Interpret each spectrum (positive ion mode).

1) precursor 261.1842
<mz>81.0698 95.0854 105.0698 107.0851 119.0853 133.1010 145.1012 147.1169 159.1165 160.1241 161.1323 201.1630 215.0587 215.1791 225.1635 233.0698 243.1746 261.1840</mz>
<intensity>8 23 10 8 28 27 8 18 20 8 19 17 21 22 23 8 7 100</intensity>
The ion is C17H25O2+. May be an in-source fragment. Estimated probability 1.00. tR 5.8 min.
Peak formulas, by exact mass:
81.0698: C6H9+
95.0854: C7H11+
105.0698: C8H9+
107.0851: C8H11+
119.0853: C9H11+
133.1010: C10H13+
145.1012: C11H13+
147.1169: C11H15+
159.1165: C12H15+
160.1241: C12H16+•
161.1323: C12H17+
201.1630: C15H21+ (C2H4O2 lost)
215.1791: C16H23+ (CH2O2 lost)
225.1635: C17H21+ (2 H2O lost)
243.1746: C17H23O+ (H2O lost)
261.1840: C17H25O2+ precursor

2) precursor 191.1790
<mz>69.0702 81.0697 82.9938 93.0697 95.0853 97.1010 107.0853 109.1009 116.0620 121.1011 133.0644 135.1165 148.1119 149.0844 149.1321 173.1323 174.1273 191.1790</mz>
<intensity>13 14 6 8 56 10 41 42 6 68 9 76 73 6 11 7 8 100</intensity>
The ion is C14H23+. Estimated probability 1.00. tR 6.0 min.
Peak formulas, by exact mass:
69.0702: C5H9+
81.0697: C6H9+
93.0697: C7H9+ (C7H14 lost)
95.0853: C7H11+ (C7H12 lost)
97.1010: C7H13+ (C7H10 lost)
107.0853: C8H11+ (C6H12 lost)
109.1009: C8H13+ (C6H10 lost)
121.1011: C9H13+ (C5H10 lost)
135.1165: C10H15+ (C4H8 lost)
149.1321: C11H17+ (C3H6 lost)
191.1790: C14H23+ precursor

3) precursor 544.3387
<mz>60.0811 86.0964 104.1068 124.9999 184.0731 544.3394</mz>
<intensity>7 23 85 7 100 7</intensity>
Level 3: LPC 20:4 | C28H50NO7P | [M+H]+. tR 6.1 min.
Peak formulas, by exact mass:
60.0811: C3H10N+
86.0964: C5H12N+
104.1068: C5H14NO+
124.9999: C2H6O4P+
184.0731: C5H15NO4P+
544.3394: C28H51NO7P+ precursor

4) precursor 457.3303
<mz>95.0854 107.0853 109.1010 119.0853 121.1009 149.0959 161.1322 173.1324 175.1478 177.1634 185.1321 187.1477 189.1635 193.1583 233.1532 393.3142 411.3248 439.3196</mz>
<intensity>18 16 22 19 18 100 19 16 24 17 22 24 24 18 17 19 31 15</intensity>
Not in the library, but it fragments like Betulonic acid (C=C(C)C1CCC2(C(=O)O)CCC3(C)C(CCC4C5(C)CCC(=O)C(C)(C)C5CCC43C)C12) offset by +1.9793 = +O -CH2. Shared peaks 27, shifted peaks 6. Likely C29H44O4, observed as [M+H]+. The link is tentative. tR 6.1 min.
Peak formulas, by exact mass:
95.0854: C7H11+
107.0853: C8H11+
109.1010: C8H13+
119.0853: C9H11+
121.1009: C9H13+
149.0959: C10H13O+
161.1322: C12H17+
173.1324: C13H17+
175.1478: C13H19+
177.1634: C13H21+
185.1321: C14H17+
187.1477: C14H19+
189.1635: C14H21+
193.1583: C13H21O+
233.1532: C15H21O2+
393.3142: C28H41O+ (CH2O2 + H2O lost)
411.3248: C28H43O2+ (CH2O2 lost)
439.3196: C29H43O3+ (H2O lost)

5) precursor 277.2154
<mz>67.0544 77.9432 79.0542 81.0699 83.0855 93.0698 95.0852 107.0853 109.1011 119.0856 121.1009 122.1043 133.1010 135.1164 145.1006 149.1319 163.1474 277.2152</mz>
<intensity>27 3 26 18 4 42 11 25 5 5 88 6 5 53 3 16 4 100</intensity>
The ion is C18H29O2+. Likely class: Fatty Acyls. Estimated probability 1.00. tR 6.2 min.
Peak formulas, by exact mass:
67.0544: C5H7+
79.0542: C6H7+
81.0699: C6H9+
83.0855: C6H11+
93.0698: C7H9+
95.0852: C7H11+
107.0853: C8H11+
109.1011: C8H13+
119.0856: C9H11+
121.1009: C9H13+
133.1010: C10H13+
135.1164: C10H15+
149.1319: C11H17+
163.1474: C12H19+
277.2152: C18H29O2+ precursor

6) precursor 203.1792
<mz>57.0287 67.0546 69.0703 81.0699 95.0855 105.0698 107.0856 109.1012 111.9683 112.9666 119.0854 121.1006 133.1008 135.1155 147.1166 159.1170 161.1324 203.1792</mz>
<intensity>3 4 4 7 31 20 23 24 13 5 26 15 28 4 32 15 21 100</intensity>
The ion is C15H23+. Estimated probability 1.00. tR 6.3 min.
Peak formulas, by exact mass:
67.0546: C5H7+
69.0703: C5H9+
81.0699: C6H9+
95.0855: C7H11+
105.0698: C8H9+ (C7H14 lost)
107.0856: C8H11+ (C7H12 lost)
109.1012: C8H13+ (C7H10 lost)
119.0854: C9H11+ (C6H12 lost)
121.1006: C9H13+ (C6H10 lost)
133.1008: C10H13+ (C5H10 lost)
147.1166: C11H15+ (C4H8 lost)
159.1170: C12H15+ (C3H8 lost)
161.1324: C12H17+ (C3H6 lost)
203.1792: C15H23+ precursor

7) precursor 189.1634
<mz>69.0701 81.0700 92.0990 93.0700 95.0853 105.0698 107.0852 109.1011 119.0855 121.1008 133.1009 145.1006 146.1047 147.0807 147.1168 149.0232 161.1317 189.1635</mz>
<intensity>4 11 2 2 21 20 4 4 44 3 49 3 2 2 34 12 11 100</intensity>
The ion is C14H21+. Estimated probability 1.00. tR 6.4 min.
Peak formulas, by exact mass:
69.0701: C5H9+
81.0700: C6H9+
93.0700: C7H9+ (C7H12 lost)
95.0853: C7H11+ (C7H10 lost)
105.0698: C8H9+ (C6H12 lost)
107.0852: C8H11+ (C6H10 lost)
109.1011: C8H13+ (C6H8 lost)
119.0855: C9H11+ (C5H10 lost)
121.1008: C9H13+ (C5H8 lost)
133.1009: C10H13+ (C4H8 lost)
145.1006: C11H13+ (C3H8 lost)
147.1168: C11H15+ (C3H6 lost)
161.1317: C12H17+ (C2H4 lost)
189.1635: C14H21+ precursor

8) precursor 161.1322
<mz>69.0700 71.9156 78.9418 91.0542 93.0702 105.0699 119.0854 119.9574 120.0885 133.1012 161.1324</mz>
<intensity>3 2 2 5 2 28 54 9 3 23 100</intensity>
The ion is C12H17+. Estimated probability 1.00. tR 6.4 min.
Peak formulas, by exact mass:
69.0700: C5H9+ (C7H8 lost)
91.0542: C7H7+ (C5H10 lost)
105.0699: C8H9+ (C4H8 lost)
119.0854: C9H11+ (C3H6 lost)
133.1012: C10H13+ (C2H4 lost)
161.1324: C12H17+ precursor

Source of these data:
Species: Rattus
MS platform: Q Exactive
Preparation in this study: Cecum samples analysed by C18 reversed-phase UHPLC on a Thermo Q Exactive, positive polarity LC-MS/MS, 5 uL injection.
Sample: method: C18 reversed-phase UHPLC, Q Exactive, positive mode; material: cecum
Study: SEED - Rat Cecum
Keywords: SEED, CMI, rat, cecum
